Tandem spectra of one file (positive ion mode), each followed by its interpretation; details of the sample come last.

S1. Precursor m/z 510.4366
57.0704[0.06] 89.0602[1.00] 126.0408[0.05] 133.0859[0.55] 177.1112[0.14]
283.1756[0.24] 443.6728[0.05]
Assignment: C27H60NO7+; most likely C27H56O7 as [M+NH4]+. No structure assigned. Confidence 0.94. RT = 12.1 min.
Assigned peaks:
283.1756 C12H27O7+
57.0704 C4H9+
Ranked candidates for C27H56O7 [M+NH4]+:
CCCCCCCCCCCCCCCOCCOCCOCCOCCOCCOCCO 0.36
CCCCCCCCCCCCCC(C)OCCOCCOCCOCCOCCOCCO (in silico) 0.07
other 0.57

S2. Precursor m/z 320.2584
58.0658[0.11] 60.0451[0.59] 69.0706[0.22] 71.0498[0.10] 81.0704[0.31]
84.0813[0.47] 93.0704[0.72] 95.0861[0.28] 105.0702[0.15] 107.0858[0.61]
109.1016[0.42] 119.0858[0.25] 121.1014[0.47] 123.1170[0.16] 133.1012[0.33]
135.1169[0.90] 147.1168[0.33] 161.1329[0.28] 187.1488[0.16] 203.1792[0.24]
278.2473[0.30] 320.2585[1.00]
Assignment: The ion is C20H34NO2+. Confidence 1.00. RT = 11.6 min.
Assigned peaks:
320.2585 precursor
278.2473 C18H32NO+
203.1792 C15H23+
187.1488 C14H19+
161.1329 C12H17+
147.1168 C11H15+
135.1169 C10H15+
133.1012 C10H13+
123.1170 C9H15+
121.1014 C9H13+
119.0858 C9H11+
109.1016 C8H13+
107.0858 C8H11+
105.0702 C8H9+
95.0861 C7H11+
93.0704 C7H9+
84.0813 C5H10N+
81.0704 C6H9+
71.0498 C4H7O+
69.0706 C5H9+
60.0451 C2H6NO+
58.0658 C3H8N+

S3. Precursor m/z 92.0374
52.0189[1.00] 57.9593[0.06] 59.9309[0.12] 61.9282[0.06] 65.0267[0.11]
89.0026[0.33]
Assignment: Unassigned. RT = 11.5 min

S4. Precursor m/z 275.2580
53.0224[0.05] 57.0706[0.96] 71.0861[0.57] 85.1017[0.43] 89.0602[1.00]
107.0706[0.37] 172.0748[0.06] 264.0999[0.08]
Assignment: C16H35O3+; most likely C16H34O3 as [M+H]+. No structure assigned. Confidence 0.98. RT = 12.0 min.
Assigned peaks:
107.0706 C4H11O3+
85.1017 C6H13+
71.0861 C5H11+
57.0706 C4H9+
Ranked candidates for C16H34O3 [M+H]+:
2-(2-dodecoxyethoxy)ethanol, CCCCCCCCCCCCOCCOCCO 0.60
other 0.40

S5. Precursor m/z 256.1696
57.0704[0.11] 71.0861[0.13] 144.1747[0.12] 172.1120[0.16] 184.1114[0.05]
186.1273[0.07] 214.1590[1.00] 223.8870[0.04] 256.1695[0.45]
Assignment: The ion is C17H22NO+. Confidence 0.99. RT = 11.7 min.
Assigned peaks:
256.1695 precursor
214.1590 C15H20N+
186.1273 C13H16N+
184.1114 C13H14N+
172.1120 C12H14N+
71.0861 C5H11+
57.0704 C4H9+

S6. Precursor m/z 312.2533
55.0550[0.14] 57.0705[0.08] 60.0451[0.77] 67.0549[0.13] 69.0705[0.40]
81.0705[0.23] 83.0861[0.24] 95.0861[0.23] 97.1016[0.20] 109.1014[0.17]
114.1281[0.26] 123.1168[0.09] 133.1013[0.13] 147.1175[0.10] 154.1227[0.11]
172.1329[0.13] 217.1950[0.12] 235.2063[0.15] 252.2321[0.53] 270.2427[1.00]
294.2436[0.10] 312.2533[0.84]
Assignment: The ion is C18H34NO3+. Confidence 0.99. RT = 11.6 min.
Assigned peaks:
312.2533 precursor
294.2436 C18H32NO2+
270.2427 C16H32NO2+
252.2321 C16H30NO+
235.2063 C16H27O+
217.1950 C16H25+
172.1329 C9H18NO2+
154.1227 C9H16NO+
147.1175 C11H15+
133.1013 C10H13+
123.1168 C9H15+
114.1281 C7H16N+
109.1014 C8H13+
97.1016 C7H13+
95.0861 C7H11+
83.0861 C6H11+
81.0705 C6H9+
69.0705 C5H9+
67.0549 C5H7+
60.0451 C2H6NO+
57.0705 C4H9+
55.0550 C4H7+

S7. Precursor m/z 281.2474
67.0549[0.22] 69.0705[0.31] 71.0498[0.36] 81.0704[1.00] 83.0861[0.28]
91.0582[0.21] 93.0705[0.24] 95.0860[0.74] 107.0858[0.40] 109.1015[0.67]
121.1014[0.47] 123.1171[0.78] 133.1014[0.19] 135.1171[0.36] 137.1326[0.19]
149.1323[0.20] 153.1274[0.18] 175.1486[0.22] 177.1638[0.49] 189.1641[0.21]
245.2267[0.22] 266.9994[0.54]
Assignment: The ion is C18H33O2+. Confidence 1.00. RT = 11.5 min.
Assigned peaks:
245.2267 C18H29+
177.1638 C13H21+
153.1274 C10H17O+
149.1323 C11H17+
137.1326 C10H17+
135.1171 C10H15+
133.1014 C10H13+
123.1171 C9H15+
121.1014 C9H13+
109.1015 C8H13+
107.0858 C8H11+
95.0860 C7H11+
93.0705 C7H9+
83.0861 C6H11+
81.0704 C6H9+
71.0498 C4H7O+
69.0705 C5H9+
67.0549 C5H7+

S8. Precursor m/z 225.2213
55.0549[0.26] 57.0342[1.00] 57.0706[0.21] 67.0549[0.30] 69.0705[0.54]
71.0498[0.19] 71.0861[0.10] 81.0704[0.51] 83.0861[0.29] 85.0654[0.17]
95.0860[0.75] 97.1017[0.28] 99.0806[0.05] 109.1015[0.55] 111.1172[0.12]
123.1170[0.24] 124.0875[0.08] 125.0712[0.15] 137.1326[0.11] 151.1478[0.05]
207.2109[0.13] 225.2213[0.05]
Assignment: The ion is C15H29O+. Confidence 1.00. RT = 11.5 min.
Assigned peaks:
225.2213 precursor
207.2109 C15H27+
151.1478 C11H19+
137.1326 C10H17+
123.1170 C9H15+
111.1172 C8H15+
109.1015 C8H13+
99.0806 C6H11O+
97.1017 C7H13+
95.0860 C7H11+
85.0654 C5H9O+
83.0861 C6H11+
81.0704 C6H9+
71.0861 C5H11+
71.0498 C4H7O+
69.0705 C5H9+
67.0549 C5H7+
57.0706 C4H9+
57.0342 C3H5O+
55.0549 C4H7+
Ranked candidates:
Cyclopentadecanone, O=C1CCCCCCCCCCCCCC1 as [M+H]+ 0.11
15-hydroxypentadecan-2-one, CC(=O)CCCCCCCCCCCCCO as [M+H-H2O]+ 0.08
13-hydroxypentadecan-2-one, CCC(O)CCCCCCCCCCC(C)=O as [M+H-H2O]+ 0.05
other 0.76

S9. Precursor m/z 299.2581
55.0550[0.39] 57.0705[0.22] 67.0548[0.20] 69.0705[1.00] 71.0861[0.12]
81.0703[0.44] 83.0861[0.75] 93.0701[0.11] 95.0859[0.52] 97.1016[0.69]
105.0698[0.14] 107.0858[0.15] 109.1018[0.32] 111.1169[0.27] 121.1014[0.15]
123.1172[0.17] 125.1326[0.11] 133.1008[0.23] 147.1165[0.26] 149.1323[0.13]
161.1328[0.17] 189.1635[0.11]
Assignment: The ion is C18H35O3+. Confidence 1.00. RT = 11.5 min.
Assigned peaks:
161.1328 C12H17+
149.1323 C11H17+
147.1165 C11H15+
133.1008 C10H13+
125.1326 C9H17+
123.1172 C9H15+
121.1014 C9H13+
111.1169 C8H15+
109.1018 C8H13+
107.0858 C8H11+
105.0698 C8H9+
97.1016 C7H13+
95.0859 C7H11+
93.0701 C7H9+
83.0861 C6H11+
81.0703 C6H9+
71.0861 C5H11+
69.0705 C5H9+
67.0548 C5H7+
57.0705 C4H9+
55.0550 C4H7+

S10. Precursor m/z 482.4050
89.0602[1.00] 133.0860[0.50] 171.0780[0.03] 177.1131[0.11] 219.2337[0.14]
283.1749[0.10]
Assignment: C25H56NO7+; most likely C25H52O7 as [M+NH4]+. No structure assigned. Class: Organooxygen compounds. Confidence 0.91. RT = 12.1 min.
Assigned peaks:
283.1749 C12H27O7+
Ranked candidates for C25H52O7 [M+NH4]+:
CCCCCCCCCCCCCOCCOCCOCCOCCOCCOCCO 0.28
CCCCCCCCCCCC(C)OCCOCCOCCOCCOCCOCCO (in silico) 0.06
other 0.66

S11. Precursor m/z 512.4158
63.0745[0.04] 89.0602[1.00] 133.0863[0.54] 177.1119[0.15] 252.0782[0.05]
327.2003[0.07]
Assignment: C26H58NO8+; most likely C26H54O8 as [M+NH4]+. No structure assigned. Class: Organooxygen compounds. Confidence 0.96. RT = 11.8 min.
Assigned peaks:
177.1119 C8H17O4+
133.0863 C6H13O3+
89.0602 C4H9O2+
Ranked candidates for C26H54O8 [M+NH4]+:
Dodecylheptaglycol, CCCCCCCCCCCCOCCOCCOCCOCCOCCOCCOCCO 0.30
CCCCCCCCCCC(C)OCCOCCOCCOCCOCCOCCOCCO (in silico) 0.05
other 0.65

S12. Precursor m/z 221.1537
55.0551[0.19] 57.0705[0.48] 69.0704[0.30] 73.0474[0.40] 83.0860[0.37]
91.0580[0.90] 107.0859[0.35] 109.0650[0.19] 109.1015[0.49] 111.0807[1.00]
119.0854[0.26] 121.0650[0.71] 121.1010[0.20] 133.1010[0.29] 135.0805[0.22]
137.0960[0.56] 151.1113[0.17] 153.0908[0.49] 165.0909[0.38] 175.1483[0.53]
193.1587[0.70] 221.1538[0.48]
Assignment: The ion is C14H21O2+. Confidence 1.00. RT = 11.9 min.
Assigned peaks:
221.1538 precursor
193.1587 C13H21O+
175.1483 C13H19+
165.0909 C10H13O2+
153.0908 C9H13O2+
151.1113 C10H15O+
137.0960 C9H13O+
135.0805 C9H11O+
133.1010 C10H13+
121.1010 C9H13+
121.0650 C8H9O+
119.0854 C9H11+
111.0807 C7H11O+
109.1015 C8H13+
109.0650 C7H9O+
107.0859 C8H11+
83.0860 C6H11+
69.0704 C5H9+
57.0705 C4H9+
55.0551 C4H7+

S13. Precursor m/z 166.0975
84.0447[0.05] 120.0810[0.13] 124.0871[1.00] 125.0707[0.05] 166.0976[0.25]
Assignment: The ion is C8H12N3O+. Confidence 0.99. RT = 12.6 min.
Assigned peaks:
166.0976 precursor
125.0707 C6H9N2O+
124.0871 C6H10N3+
84.0447 C4H6NO+

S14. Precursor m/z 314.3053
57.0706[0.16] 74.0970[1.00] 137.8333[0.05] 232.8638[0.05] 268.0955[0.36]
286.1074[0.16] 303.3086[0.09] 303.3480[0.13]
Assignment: The ion is C19H40NO2+. Confidence 0.97. RT = 11.5 min.
Assigned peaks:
74.0970 C4H12N+
57.0706 C4H9+

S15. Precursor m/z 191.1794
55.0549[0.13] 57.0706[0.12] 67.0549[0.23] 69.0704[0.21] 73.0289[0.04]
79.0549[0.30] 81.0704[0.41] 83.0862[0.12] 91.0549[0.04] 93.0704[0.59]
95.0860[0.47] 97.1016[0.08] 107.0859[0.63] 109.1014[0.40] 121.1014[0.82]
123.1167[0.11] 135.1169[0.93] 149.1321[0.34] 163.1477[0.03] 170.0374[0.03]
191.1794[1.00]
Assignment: The ion is C14H23+. Confidence 1.00. RT = 11.5 min.
Assigned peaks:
191.1794 precursor
149.1321 C11H17+
135.1169 C10H15+
123.1167 C9H15+
121.1014 C9H13+
109.1014 C8H13+
107.0859 C8H11+
97.1016 C7H13+
95.0860 C7H11+
93.0704 C7H9+
91.0549 C7H7+
83.0862 C6H11+
81.0704 C6H9+
79.0549 C6H7+
69.0704 C5H9+
67.0549 C5H7+
57.0706 C4H9+
55.0549 C4H7+

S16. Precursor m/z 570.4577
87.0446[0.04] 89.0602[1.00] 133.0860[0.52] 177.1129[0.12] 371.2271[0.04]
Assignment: C29H64NO9+; most likely C29H60O9 as [M+NH4]+. No structure assigned. Confidence 0.95. RT = 12.0 min.
Assigned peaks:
371.2271 C16H35O9+
177.1129 C8H17O4+
133.0860 C6H13O3+
89.0602 C4H9O2+
Ranked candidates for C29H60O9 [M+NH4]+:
CCCCCCCCCCCC(C)OCCOCCOCCOCCOCCOCCOCCOCCO 0.26
CCCCCCCCCCCCCOCCOCCOCCOCCOCCOCCOCCOCCO 0.14
CCCCCCCCCCC(CC)OCCOCCOCCOCCOCCOCCOCCOCCO (in silico) 0.04
CCCCCCC(CCCCCC)OCCOCCOCCOCCOCCOCCOCCOCCO (in silico) 0.03
other 0.53

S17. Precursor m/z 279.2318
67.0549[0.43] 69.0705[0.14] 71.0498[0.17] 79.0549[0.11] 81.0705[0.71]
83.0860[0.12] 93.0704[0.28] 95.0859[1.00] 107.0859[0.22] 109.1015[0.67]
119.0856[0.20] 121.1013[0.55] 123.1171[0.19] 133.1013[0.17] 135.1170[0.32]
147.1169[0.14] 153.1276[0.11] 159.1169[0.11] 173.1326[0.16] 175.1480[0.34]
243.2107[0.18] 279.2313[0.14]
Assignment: The ion is C18H31O2+. Confidence 1.00. RT = 11.7 min.
Assigned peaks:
279.2313 precursor
243.2107 C18H27+
175.1480 C13H19+
153.1276 C10H17O+
147.1169 C11H15+
135.1170 C10H15+
133.1013 C10H13+
123.1171 C9H15+
121.1013 C9H13+
119.0856 C9H11+
109.1015 C8H13+
107.0859 C8H11+
95.0859 C7H11+
93.0704 C7H9+
83.0860 C6H11+
81.0705 C6H9+
79.0549 C6H7+
71.0498 C4H7O+
69.0705 C5H9+
67.0549 C5H7+

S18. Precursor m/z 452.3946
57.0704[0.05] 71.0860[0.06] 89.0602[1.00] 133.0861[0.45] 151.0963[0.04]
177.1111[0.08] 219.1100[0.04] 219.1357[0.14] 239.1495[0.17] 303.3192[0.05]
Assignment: C24H54NO6+; most likely C24H50O6 as [M+NH4]+. No structure assigned. Confidence 0.94. RT = 12.3 min.
Assigned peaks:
239.1495 C10H23O6+
151.0963 C6H15O4+
71.0860 C5H11+
57.0704 C4H9+
Ranked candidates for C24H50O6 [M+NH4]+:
CCCCCCCCCCCCCCOCCOCCOCCOCCOCCO 0.51
other 0.49

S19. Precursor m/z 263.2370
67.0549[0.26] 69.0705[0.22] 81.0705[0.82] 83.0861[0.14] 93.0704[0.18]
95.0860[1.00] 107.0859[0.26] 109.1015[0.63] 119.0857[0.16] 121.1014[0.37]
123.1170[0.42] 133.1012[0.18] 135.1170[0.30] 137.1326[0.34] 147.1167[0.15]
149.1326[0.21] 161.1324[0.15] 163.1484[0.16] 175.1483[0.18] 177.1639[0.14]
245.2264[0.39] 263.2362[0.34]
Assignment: The ion is C18H31O+. Confidence 0.99. RT = 11.5 min.
Assigned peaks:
263.2362 precursor
245.2264 C18H29+
177.1639 C13H21+
175.1483 C13H19+
163.1484 C12H19+
161.1324 C12H17+
149.1326 C11H17+
147.1167 C11H15+
137.1326 C10H17+
135.1170 C10H15+
133.1012 C10H13+
123.1170 C9H15+
121.1014 C9H13+
119.0857 C9H11+
109.1015 C8H13+
107.0859 C8H11+
95.0860 C7H11+
93.0704 C7H9+
83.0861 C6H11+
81.0705 C6H9+
69.0705 C5H9+
67.0549 C5H7+

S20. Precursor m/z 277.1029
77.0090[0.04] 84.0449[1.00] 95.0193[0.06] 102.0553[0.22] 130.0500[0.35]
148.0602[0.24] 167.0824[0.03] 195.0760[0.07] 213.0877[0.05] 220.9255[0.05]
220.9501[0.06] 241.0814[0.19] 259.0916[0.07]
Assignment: C10H17N2O7+; most likely C10H16N2O7 as [M+H]+. No structure assigned. Class: Carboxylic acids and derivatives. Confidence 0.91. RT = 12.2 min.
Assigned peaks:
241.0814 C10H13N2O5+
213.0877 C9H13N2O4+
195.0760 C9H11N2O3+
148.0602 C5H10NO4+
130.0500 C5H8NO3+
102.0553 C4H8NO2+
84.0449 C4H6NO+
Ranked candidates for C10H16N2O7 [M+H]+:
Glu-glu, NC(CCC(=O)O)C(=O)NC(CCC(=O)O)C(=O)O 0.19
.gamma.-Glutamyl-L-glutamic Acid, NC(CCC(=O)NC(CCC(=O)O)C(=O)O)C(=O)O 0.04
other 0.77

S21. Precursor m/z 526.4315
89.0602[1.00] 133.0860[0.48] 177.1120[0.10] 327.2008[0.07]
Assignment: C27H60NO8+; most likely C27H56O8 as [M+NH4]+. No structure assigned. Class: Organooxygen compounds. Confidence 0.98. RT = 12.1 min.
Ranked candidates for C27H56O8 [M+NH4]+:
CCCCCCCCCCCCCOCCOCCOCCOCCOCCOCCOCCO 0.19
CCCCCCCCCCCC(C)OCCOCCOCCOCCOCCOCCOCCO (in silico) 0.10
other 0.71

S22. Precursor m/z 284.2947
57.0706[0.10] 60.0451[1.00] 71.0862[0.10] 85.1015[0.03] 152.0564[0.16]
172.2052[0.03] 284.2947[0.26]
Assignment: C18H38NO+; most likely C18H37NO as [M+H]+. No structure assigned. Confidence 0.96. RT = 12.6 min.
Assigned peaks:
284.2947 precursor
71.0862 C5H11+
60.0451 C2H6NO+
57.0706 C4H9+
Ranked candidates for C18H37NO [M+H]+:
N-hexadecylacetamide, CCCCCCCCCCCCCCCCNC(C)=O 0.22
other 0.78

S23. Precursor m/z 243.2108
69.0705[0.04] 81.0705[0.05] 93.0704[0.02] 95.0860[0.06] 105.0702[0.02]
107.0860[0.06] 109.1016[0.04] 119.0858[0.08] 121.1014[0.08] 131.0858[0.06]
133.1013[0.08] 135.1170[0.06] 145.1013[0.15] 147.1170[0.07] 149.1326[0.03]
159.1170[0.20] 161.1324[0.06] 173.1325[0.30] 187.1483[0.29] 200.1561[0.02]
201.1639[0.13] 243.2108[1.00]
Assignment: The ion is C18H27+. Confidence 1.00. Co-elutes with S17, which gives this ion as a fragment: possibly formed in the source. RT = 11.6 min.
Assigned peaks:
243.2108 precursor
201.1639 C15H21+
187.1483 C14H19+
173.1325 C13H17+
161.1324 C12H17+
159.1170 C12H15+
149.1326 C11H17+
147.1170 C11H15+
145.1013 C11H13+
135.1170 C10H15+
133.1013 C10H13+
131.0858 C10H11+
121.1014 C9H13+
119.0858 C9H11+
109.1016 C8H13+
107.0860 C8H11+
105.0702 C8H9+
95.0860 C7H11+
93.0704 C7H9+
81.0705 C6H9+
69.0705 C5H9+

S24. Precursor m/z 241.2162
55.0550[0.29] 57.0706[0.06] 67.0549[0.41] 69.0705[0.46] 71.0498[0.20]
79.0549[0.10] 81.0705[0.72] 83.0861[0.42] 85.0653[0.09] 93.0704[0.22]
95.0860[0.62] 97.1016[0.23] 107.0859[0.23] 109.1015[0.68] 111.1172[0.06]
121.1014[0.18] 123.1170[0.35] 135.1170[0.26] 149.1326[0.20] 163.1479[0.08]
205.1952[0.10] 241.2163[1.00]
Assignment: The ion is C15H29O2+. Confidence 0.99. RT = 11.5 min.
Assigned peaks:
241.2163 precursor
205.1952 C15H25+
163.1479 C12H19+
123.1170 C9H15+
121.1014 C9H13+
111.1172 C8H15+
109.1015 C8H13+
107.0859 C8H11+
97.1016 C7H13+
95.0860 C7H11+
93.0704 C7H9+
85.0653 C5H9O+
83.0861 C6H11+
81.0705 C6H9+
79.0549 C6H7+
71.0498 C4H7O+
69.0705 C5H9+
67.0549 C5H7+
57.0706 C4H9+
55.0550 C4H7+

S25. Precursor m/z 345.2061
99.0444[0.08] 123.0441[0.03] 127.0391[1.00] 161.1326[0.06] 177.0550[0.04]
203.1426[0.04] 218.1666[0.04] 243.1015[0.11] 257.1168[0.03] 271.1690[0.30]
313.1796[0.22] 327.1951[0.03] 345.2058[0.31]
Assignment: The ion is C21H29O4+. Confidence 0.99. RT = 11.6 min.
Assigned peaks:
345.2058 precursor
313.1796 C20H25O3+
271.1690 C18H23O2+
243.1015 C15H15O3+
161.1326 C12H17+
127.0391 C6H7O3+
99.0444 C5H7O2+

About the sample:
Organism: Synechococcus elongatus
Mass spectrometer: Q Exactive HF
Preparation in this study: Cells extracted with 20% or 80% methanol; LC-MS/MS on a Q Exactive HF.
Genotype: wild type
Strain: PCC 7942
Extract: 20% methanol
Dataset: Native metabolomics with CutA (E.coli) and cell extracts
